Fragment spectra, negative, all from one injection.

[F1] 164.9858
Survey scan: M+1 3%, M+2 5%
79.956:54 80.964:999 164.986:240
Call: C4H5O5S-; most likely C4H6O5S as [M-H]-. No structure assigned. Retention time: 54 s. CE 57.
Candidates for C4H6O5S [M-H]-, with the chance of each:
  5-oxooxolane-3-sulfonic acid, O=C1CC(S(=O)(=O)O)CO1: 0.20
  5-oxooxolane-2-sulfonic acid, O=C1CCC(S(=O)(=O)O)O1: 0.10
  2-oxooxolane-3-sulfonic acid, O=C1OCCC1S(=O)(=O)O: 0.04
  other: 0.66
Peaks:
  80.964 = HO3S- (loss of C4H4O2)
  164.986 = precursor

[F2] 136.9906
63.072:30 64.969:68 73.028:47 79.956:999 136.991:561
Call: C3H5O4S-; most likely C3H6O4S as [M-H]-. No structure assigned. Retention time: 52 s. CE 57.
Candidates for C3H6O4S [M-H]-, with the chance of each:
  2-oxopropane-1-sulfonic acid, CC(=O)CS(=O)(=O)O: 0.12
  oxiran-2-ylmethanesulfonic acid, O=S(=O)(O)CC1CO1: 0.04
  other: 0.84
Peaks:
  64.969 = HO2S- (loss of C3H4O2)
  73.028 = C3H5O2- (loss of O2S)
  136.991 = precursor

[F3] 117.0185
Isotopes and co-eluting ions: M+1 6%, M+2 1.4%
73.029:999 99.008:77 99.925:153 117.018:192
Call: Composition C4H5O4-; not identified further. Retention time: 55 s. CE 57.
Peaks:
  73.029 = C3H5O2- (loss of CO2)
  99.008 = C4H3O3- (loss of H2O)
  117.018 = precursor

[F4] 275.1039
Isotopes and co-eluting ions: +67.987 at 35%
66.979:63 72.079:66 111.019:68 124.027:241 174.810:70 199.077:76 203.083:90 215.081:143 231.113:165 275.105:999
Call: Composition C14H15N2O4-; not identified further. Retention time: 54 s. CE 57.
Peaks:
  111.019 = C4H3N2O2- (loss of C10H12O2)
  199.077 = C13H11O2- (loss of CH4N2O2)
  203.083 = C11H11N2O2- (loss of C3H4O2)
  215.081 = C12H11N2O2- (loss of C2H4O2)
  231.113 = C13H15N2O2- (loss of CO2)
  275.105 = precursor

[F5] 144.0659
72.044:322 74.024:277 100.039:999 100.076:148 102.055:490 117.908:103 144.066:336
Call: C6H10NO3-; most likely C6H11NO3 as [M-H]-. No structure assigned. Retention time: 56 s. CE 57.
Peaks:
  72.044 = C3H6NO- (loss of C3H4O2)
  74.024 = C2H4NO2- (loss of C4H6O)
  100.039 = C4H6NO2- (loss of C2H4O)
  100.076 = C5H10NO- (loss of CO2)
  102.055 = C4H8NO2- (loss of C2H2O)
  144.066 = precursor

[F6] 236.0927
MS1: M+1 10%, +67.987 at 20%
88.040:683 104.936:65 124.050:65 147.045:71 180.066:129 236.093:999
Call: C12H14NO4-; most likely C12H15NO4 as [M-H]-. No structure assigned. Class: Carboxylic acids and derivatives. Retention time: 54 s. CE 57.
Candidates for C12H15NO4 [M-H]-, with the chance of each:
  3-(4-hydroxyphenyl)-2-(propanoylamino)propanoic acid, CCC(=O)NC(Cc1ccc(O)cc1)C(=O)O: 0.13
  N-lactoyl-phenylalanine, CC(O)C(=O)NC(Cc1ccccc1)C(=O)O: 0.12
  2-[3-(4-hydroxyphenyl)propanoylamino]propanoic acid, CC(NC(=O)CCc1ccc(O)cc1)C(=O)O: 0.03
  other: 0.72
Peaks:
  88.040 = C3H6NO2- (loss of C9H8O2)
  147.045 = C9H7O2- (loss of C3H7NO2)
  180.066 = C9H10NO3- (loss of C3H4O)
  236.093 = precursor

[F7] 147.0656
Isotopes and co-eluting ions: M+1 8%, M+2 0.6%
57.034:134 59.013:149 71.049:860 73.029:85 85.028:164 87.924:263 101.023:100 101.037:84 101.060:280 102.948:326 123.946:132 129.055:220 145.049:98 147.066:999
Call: Composition C6H11O4-; not identified further. Retention time: 52 s. CE 57.
Peaks:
  57.034 = C3H5O- (loss of C3H6O3)
  59.013 = C2H3O2- (loss of C4H8O2)
  71.049 = C4H7O- (loss of C2H4O3)
  73.029 = C3H5O2- (loss of C3H6O2)
  85.028 = C4H5O2- (loss of C2H6O2)
  101.023 = C4H5O3- (loss of C2H6O)
  101.060 = C5H9O2- (loss of CH2O2)
  129.055 = C6H9O3- (loss of H2O)
  147.066 = precursor

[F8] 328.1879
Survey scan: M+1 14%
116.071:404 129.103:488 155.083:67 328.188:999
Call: Composition C15H26N3O5-; not identified further. Retention time: 52 s. CE 57.
Peaks:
  116.071 = C5H10NO2-
  129.103 = C6H13N2O- (loss of C9H13NO4)
  155.083 = C7H11N2O2- (loss of C8H15NO3)
  328.188 = precursor

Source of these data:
Instrument: Thermo Q Exactive HF hybrid Orbitrap
Dose: 20 µM
Material: bacterial growth medium
Medium: Brain Heart Infusion
Run type: medium control
Treatment: vehicle (DMSO)
This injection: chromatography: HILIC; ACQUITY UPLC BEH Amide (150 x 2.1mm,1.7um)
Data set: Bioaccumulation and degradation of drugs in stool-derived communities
